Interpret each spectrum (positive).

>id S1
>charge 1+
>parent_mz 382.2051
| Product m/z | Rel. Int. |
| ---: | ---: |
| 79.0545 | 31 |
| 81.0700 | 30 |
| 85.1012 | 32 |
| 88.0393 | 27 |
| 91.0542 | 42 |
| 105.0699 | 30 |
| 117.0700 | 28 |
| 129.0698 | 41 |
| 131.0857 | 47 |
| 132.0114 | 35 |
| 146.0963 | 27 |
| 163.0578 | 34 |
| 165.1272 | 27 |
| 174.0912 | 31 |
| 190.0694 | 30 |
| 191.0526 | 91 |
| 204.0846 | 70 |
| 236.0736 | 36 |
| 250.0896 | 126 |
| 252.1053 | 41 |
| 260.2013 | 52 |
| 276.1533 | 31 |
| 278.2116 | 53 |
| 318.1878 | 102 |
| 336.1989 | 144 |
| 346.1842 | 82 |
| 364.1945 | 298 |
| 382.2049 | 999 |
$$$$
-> Tentative composition C20H32NO4S+. (p = 0.69). It comes off at 9.3 min.
Annotated peaks: 79.0545 C6H7+; 81.0700 C6H9+; 85.1012 C6H13+; 88.0393 C3H6NO2+; 91.0542 C7H7+; 105.0699 C8H9+; 117.0700 C9H9+; 129.0698 C10H9+; 131.0857 C10H11+; 132.0114 C4H6NO2S+; 146.0963 C10H12N+; 163.0578 C10H11S+; 165.1272 C11H17O+; 174.0912 C11H12NO+; 190.0694 C11H12NS+; 191.0526 C11H11OS+; 204.0846 C12H14NS+; 236.0736 C12H14NO2S+; 250.0896 C13H16NO2S+; 252.1053 C13H18NO2S+; 260.2013 C17H26NO+; 278.2116 C17H28NO2+; 318.1878 C19H28NOS+ loss of CH2O2 + H2O; 336.1989 C19H30NO2S+ loss of CH2O2; 346.1842 C20H28NO2S+ loss of 2 H2O; 364.1945 C20H30NO3S+ loss of H2O; 382.2049 C20H32NO4S+ (precursor)

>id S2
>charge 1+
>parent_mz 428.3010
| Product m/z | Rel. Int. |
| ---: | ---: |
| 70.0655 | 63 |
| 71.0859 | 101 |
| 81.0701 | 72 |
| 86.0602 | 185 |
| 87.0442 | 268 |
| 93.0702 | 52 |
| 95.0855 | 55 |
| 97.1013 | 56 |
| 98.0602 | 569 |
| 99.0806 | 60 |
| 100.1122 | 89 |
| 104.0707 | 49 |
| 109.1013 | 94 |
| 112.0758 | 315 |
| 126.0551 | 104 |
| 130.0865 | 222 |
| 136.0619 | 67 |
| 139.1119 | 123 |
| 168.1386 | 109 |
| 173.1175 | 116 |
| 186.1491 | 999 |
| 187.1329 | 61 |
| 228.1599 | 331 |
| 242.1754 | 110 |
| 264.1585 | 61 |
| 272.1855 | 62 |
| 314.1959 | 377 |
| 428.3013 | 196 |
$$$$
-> Tentative composition C23H42NO6+. (p = 0.70). It comes off at 9.3 min.
Annotated peaks: 70.0655 C4H8N+; 71.0859 C5H11+; 81.0701 C6H9+; 86.0602 C4H8NO+; 87.0442 C4H7O2+; 93.0702 C7H9+; 95.0855 C7H11+; 97.1013 C7H13+; 98.0602 C5H8NO+; 99.0806 C6H11O+; 100.1122 C6H14N+; 104.0707 C4H10NO2+; 109.1013 C8H13+; 112.0758 C6H10NO+; 126.0551 C6H8NO2+; 130.0865 C6H12NO2+; 139.1119 C9H15O+; 168.1386 C10H18NO+; 173.1175 C9H17O3+; 186.1491 C10H20NO2+; 187.1329 C10H19O3+; 228.1599 C12H22NO3+; 242.1754 C13H24NO3+; 272.1855 C14H26NO4+; 314.1959 C16H28NO5+; 428.3013 C23H42NO6+ (precursor)

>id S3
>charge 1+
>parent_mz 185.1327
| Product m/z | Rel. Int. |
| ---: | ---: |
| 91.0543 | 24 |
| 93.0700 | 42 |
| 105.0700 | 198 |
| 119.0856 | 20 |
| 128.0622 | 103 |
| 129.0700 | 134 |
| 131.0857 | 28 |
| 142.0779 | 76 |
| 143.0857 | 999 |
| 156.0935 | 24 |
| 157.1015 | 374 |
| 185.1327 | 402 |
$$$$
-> Ion formula C14H17+; adduct and structure open. (p = 1.00). It comes off at 9.3 min.
Annotated peaks: 93.0700 C7H9+ loss of C7H8; 105.0700 C8H9+ loss of C6H8; 128.0622 C10H8+•; 129.0700 C10H9+ loss of C4H8; 143.0857 C11H11+ loss of C3H6; 157.1015 C12H13+ loss of C2H4; 185.1327 C14H17+ (precursor)

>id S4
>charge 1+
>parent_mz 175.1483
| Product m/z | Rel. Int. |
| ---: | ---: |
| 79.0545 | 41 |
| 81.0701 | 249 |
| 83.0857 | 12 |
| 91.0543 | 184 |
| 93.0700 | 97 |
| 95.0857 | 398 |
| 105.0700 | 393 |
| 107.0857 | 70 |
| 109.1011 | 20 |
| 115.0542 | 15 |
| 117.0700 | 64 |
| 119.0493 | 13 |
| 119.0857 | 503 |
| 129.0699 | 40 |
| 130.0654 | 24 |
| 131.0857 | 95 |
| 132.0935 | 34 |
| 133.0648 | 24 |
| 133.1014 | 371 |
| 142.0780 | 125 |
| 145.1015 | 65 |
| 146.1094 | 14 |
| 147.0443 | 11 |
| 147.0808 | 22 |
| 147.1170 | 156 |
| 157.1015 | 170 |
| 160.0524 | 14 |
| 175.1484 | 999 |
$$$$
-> Ion formula C13H19+; adduct and structure open. (p = 1.00). It comes off at 9.3 min.
Annotated peaks: 79.0545 C6H7+ loss of C7H12; 81.0701 C6H9+ loss of C7H10; 91.0543 C7H7+ loss of C6H12; 93.0700 C7H9+ loss of C6H10; 95.0857 C7H11+ loss of C6H8; 105.0700 C8H9+ loss of C5H10; 107.0857 C8H11+ loss of C5H8; 109.1011 C8H13+ loss of C5H6; 117.0700 C9H9+ loss of C4H10; 119.0857 C9H11+ loss of C4H8; 131.0857 C10H11+ loss of C3H8; 133.1014 C10H13+ loss of C3H6; 145.1015 C11H13+ loss of C2H6; 147.1170 C11H15+ loss of C2H4; 175.1484 C13H19+ (precursor)
Candidates for C13H20O [M+H-H2O]+, with the chance of each: 2,5,5-trimethyl-1,3,6,7-tetrahydronaphthalen-2-ol, CC1(O)CC=C2C(=CCCC2(C)C)C1: 0.12; CC1=CC2=CC(O)CC(C)(C)C2CC1 (in silico): 0.03; none of these: 0.85

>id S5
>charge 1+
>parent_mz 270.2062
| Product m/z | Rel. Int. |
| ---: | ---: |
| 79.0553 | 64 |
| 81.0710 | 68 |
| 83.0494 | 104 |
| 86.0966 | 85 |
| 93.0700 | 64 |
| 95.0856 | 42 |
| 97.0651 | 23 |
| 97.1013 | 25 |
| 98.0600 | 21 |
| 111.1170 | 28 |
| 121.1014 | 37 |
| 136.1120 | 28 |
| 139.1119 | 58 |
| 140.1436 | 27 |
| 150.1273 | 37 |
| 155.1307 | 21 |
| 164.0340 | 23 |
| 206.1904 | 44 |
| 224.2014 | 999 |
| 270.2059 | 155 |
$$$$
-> Ion C15H28NO3+, likely [M+H]+ of C15H27NO3; structure open. (p = 0.95). It comes off at 9.3 min.
Annotated peaks: 79.0553 C6H7+; 83.0494 C5H7O+; 86.0966 C5H12N+; 93.0700 C7H9+; 95.0856 C7H11+; 139.1119 C9H15O+; 206.1904 C14H24N+ loss of CH2O2 + H2O; 224.2014 C14H26NO+ loss of CH2O2; 270.2059 C15H28NO3+ (precursor)

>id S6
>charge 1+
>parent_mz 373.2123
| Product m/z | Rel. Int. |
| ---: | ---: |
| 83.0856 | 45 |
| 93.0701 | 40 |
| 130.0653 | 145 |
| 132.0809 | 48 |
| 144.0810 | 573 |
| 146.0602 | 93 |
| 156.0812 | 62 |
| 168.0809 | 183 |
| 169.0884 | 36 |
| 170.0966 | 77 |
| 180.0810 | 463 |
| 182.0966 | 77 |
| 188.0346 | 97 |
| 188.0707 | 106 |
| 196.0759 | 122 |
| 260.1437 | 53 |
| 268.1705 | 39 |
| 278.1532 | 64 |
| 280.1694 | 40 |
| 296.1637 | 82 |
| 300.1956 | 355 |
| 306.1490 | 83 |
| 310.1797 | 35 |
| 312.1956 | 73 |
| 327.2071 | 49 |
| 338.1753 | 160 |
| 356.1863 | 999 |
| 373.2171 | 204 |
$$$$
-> Ion C21H29N2O4+, likely [M+H]+ of C21H28N2O4; structure open. (p = 0.95). It comes off at 9.3 min.
Annotated peaks: 83.0856 C6H11+; 93.0701 C7H9+; 130.0653 C9H8N+; 132.0809 C9H10N+; 144.0810 C10H10N+; 146.0602 C9H8NO+; 156.0812 C11H10N+; 168.0809 C12H10N+; 170.0966 C12H12N+; 180.0810 C13H10N+; 182.0966 C13H12N+; 188.0346 C10H6NO3+; 188.0707 C11H10NO2+; 196.0759 C13H10NO+; 260.1437 C19H18N+; 278.1532 C19H20NO+ loss of C2H9NO3; 280.1694 C19H22NO+ loss of C2H7NO3; 296.1637 C19H22NO2+ loss of C2H7NO2; 300.1956 C19H26NO2+ loss of C2H3NO2; 306.1490 C20H20NO2+ loss of CH9NO2; 312.1956 C20H26NO2+ loss of CH3NO2; 327.2071 C20H27N2O2+ loss of CH2O2; 338.1753 C21H24NO3+ loss of H2O + NH3; 356.1863 C21H26NO4+ loss of NH3; 373.2171 C21H29N2O4+ (precursor)
Candidates for C21H28N2O4 [M+H]+, with the chance of each: COC(=O)CCCCCCCC1NC(C(=O)O)Cc2c1[nH]c1ccccc21 (in silico): 0.20; none of these: 0.80

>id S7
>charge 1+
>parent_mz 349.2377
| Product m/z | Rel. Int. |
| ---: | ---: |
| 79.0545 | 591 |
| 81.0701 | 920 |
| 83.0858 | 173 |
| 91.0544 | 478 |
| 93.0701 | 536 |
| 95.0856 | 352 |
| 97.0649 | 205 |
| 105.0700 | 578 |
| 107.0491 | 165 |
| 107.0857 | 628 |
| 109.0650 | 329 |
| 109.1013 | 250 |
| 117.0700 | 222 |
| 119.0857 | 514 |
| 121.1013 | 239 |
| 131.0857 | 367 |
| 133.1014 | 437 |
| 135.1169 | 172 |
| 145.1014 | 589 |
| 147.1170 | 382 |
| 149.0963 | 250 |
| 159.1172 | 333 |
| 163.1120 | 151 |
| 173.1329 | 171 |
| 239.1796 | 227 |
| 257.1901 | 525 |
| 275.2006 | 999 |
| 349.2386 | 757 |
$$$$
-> Ion formula C21H33O4+; adduct and structure open. (p = 1.00). It comes off at 9.3 min.
Annotated peaks: 79.0545 C6H7+; 81.0701 C6H9+; 83.0858 C6H11+; 91.0544 C7H7+; 93.0701 C7H9+; 95.0856 C7H11+; 97.0649 C6H9O+; 105.0700 C8H9+; 107.0491 C7H7O+; 107.0857 C8H11+; 109.0650 C7H9O+; 109.1013 C8H13+; 117.0700 C9H9+; 119.0857 C9H11+; 121.1013 C9H13+; 131.0857 C10H11+; 133.1014 C10H13+; 135.1169 C10H15+; 145.1014 C11H13+; 147.1170 C11H15+; 149.0963 C10H13O+; 159.1172 C12H15+; 163.1120 C11H15O+; 173.1329 C13H17+; 239.1796 C18H23+; 257.1901 C18H25O+ loss of C3H8O3; 275.2006 C18H27O2+ loss of C3H6O2; 349.2386 C21H33O4+ (precursor)
Candidates for C21H34O5 [M+H-H2O]+, with the chance of each: CCC=CCC1C(=O)C=CC1CCCCCCCC(=O)OCC(O)CO: 0.38; none of these: 0.62

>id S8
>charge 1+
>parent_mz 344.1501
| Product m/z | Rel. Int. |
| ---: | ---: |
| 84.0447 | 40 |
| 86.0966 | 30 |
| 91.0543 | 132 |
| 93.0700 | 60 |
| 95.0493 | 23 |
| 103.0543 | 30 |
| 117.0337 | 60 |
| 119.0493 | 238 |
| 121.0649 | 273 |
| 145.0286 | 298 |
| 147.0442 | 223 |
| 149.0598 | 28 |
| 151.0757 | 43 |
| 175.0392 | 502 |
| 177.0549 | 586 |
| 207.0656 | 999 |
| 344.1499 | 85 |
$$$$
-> Ion formula C19H22NO5+; adduct and structure open. Class: Cinnamic acids and derivatives. (p = 1.00). It comes off at 9.3 min.
Annotated peaks: 91.0543 C7H7+; 93.0700 C7H9+; 117.0337 C8H5O+; 119.0493 C8H7O+; 121.0649 C8H9O+; 145.0286 C9H5O2+; 147.0442 C9H7O2+; 151.0757 C9H11O2+; 175.0392 C10H7O3+; 177.0549 C10H9O3+; 207.0656 C11H11O4+; 344.1499 C19H22NO5+ (precursor)

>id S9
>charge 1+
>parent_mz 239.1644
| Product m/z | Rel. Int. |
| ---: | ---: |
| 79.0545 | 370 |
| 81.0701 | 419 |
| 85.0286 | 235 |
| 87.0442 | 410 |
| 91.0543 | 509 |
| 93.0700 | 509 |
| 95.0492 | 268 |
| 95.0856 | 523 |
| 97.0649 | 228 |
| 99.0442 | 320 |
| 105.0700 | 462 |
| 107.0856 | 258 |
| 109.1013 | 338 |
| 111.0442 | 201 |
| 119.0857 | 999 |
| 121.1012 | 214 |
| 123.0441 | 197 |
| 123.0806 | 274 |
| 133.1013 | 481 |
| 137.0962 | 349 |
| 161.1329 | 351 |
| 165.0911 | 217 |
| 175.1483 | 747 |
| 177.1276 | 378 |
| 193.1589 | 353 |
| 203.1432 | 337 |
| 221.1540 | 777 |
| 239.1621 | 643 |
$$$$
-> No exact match. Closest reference: 5-hydroxyculmorin, CC1(C)C(O)CCC2(C)C3C(O)CC2(C)C(O)C31 ([M+H-H2O]+ 237.1849), shifted by +1.9793 (+O -CH2). 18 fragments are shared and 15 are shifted. Ion formula C14H23O3+. The formula is firmer than the structure. It comes off at 9.3 min.
Annotated peaks: 79.0545 C6H7+; 81.0701 C6H9+; 87.0442 C4H7O2+; 91.0543 C7H7+; 93.0700 C7H9+; 95.0492 C6H7O+; 95.0856 C7H11+; 97.0649 C6H9O+; 99.0442 C5H7O2+; 105.0700 C8H9+; 107.0856 C8H11+; 109.1013 C8H13+; 111.0442 C6H7O2+; 119.0857 C9H11+; 121.1012 C9H13+; 123.0806 C8H11O+; 133.1013 C10H13+; 137.0962 C9H13O+; 161.1329 C12H17+ loss of C2H6O3; 165.0911 C10H13O2+ loss of C4H10O; 175.1483 C13H19+ loss of CH2O2 + H2O; 177.1276 C12H17O+ loss of C2H6O2; 193.1589 C13H21O+ loss of CH2O2; 203.1432 C14H19O+ loss of 2 H2O; 221.1540 C14H21O2+ loss of H2O; 239.1621 C14H23O3+ (precursor)

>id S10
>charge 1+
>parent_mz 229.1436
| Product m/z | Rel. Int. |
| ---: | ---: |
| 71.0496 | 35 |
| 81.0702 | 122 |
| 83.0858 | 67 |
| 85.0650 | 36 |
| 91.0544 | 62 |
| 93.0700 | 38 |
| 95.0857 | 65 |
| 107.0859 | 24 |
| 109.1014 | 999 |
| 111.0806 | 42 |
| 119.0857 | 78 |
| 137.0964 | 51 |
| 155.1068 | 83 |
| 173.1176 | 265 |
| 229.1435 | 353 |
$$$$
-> Ion C12H21O4+, likely [M+H]+ of C12H20O4; structure open. (p = 0.92). It comes off at 9.3 min.
Annotated peaks: 81.0702 C6H9+; 83.0858 C6H11+; 91.0544 C7H7+; 95.0857 C7H11+; 109.1014 C8H13+; 111.0806 C7H11O+; 119.0857 C9H11+; 137.0964 C9H13O+ loss of C3H8O3; 155.1068 C9H15O2+ loss of C3H6O2; 173.1176 C9H17O3+ loss of C3H4O; 229.1435 C12H21O4+ (precursor)

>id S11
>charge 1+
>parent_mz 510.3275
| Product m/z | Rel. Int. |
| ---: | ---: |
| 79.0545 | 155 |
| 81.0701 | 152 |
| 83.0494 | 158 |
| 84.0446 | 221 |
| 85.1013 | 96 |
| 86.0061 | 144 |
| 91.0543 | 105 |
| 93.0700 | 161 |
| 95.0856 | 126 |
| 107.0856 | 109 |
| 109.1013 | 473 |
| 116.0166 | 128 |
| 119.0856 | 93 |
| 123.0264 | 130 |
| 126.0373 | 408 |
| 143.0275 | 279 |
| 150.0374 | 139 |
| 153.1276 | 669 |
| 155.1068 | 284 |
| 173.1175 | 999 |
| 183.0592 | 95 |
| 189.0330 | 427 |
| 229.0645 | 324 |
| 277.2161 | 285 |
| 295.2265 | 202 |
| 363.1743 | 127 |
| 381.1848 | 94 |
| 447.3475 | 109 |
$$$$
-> Ion formula C24H48NO10+; adduct and structure open. (p = 0.98). It comes off at 9.4 min.
Annotated peaks: 79.0545 C6H7+; 81.0701 C6H9+; 83.0494 C5H7O+; 85.1013 C6H13+; 91.0543 C7H7+; 93.0700 C7H9+; 95.0856 C7H11+; 107.0856 C8H11+; 109.1013 C8H13+; 119.0856 C9H11+; 153.1276 C10H17O+; 155.1068 C9H15O2+; 173.1175 C9H17O3+; 277.2161 C18H29O2+

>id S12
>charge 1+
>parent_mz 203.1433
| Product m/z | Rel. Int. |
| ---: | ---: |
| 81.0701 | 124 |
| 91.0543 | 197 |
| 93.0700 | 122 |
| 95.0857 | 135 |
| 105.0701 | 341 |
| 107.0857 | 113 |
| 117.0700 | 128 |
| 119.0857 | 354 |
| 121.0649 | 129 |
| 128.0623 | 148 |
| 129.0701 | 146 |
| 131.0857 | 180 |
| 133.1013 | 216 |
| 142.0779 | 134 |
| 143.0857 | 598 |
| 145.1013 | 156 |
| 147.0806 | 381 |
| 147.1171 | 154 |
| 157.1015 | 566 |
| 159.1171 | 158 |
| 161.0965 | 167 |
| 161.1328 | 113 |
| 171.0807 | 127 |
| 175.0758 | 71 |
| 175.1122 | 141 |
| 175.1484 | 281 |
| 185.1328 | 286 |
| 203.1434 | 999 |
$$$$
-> Ion formula C14H19O+; adduct and structure open. (p = 1.00) Possibly an in-source product of S9. It comes off at 9.4 min.
Annotated peaks: 81.0701 C6H9+; 91.0543 C7H7+; 93.0700 C7H9+; 95.0857 C7H11+; 105.0701 C8H9+ loss of C6H10O; 107.0857 C8H11+ loss of C6H8O; 117.0700 C9H9+ loss of C5H10O; 119.0857 C9H11+ loss of C5H8O; 121.0649 C8H9O+ loss of C6H10; 128.0623 C10H8+•; 129.0701 C10H9+ loss of C4H10O; 131.0857 C10H11+ loss of C4H8O; 133.1013 C10H13+ loss of C4H6O; 142.0779 C11H10+•; 143.0857 C11H11+ loss of C3H8O; 145.1013 C11H13+ loss of C3H6O; 147.0806 C10H11O+ loss of C4H8; 147.1171 C11H15+ loss of C3H4O; 157.1015 C12H13+ loss of C2H6O; 159.1171 C12H15+ loss of C2H4O; 161.0965 C11H13O+ loss of C3H6; 161.1328 C12H17+ loss of C2H2O; 175.1122 C12H15O+ loss of C2H4; 175.1484 C13H19+ loss of CO; 185.1328 C14H17+ loss of H2O; 203.1434 C14H19O+ (precursor)

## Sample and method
Source: Solanum lycopersicum
Acquired on: Q Exactive
Method: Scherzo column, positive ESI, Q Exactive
Material: Mesocarp
Extract: methanol-water (1:1)
Data set: Tomato Endophyte Positive Mode
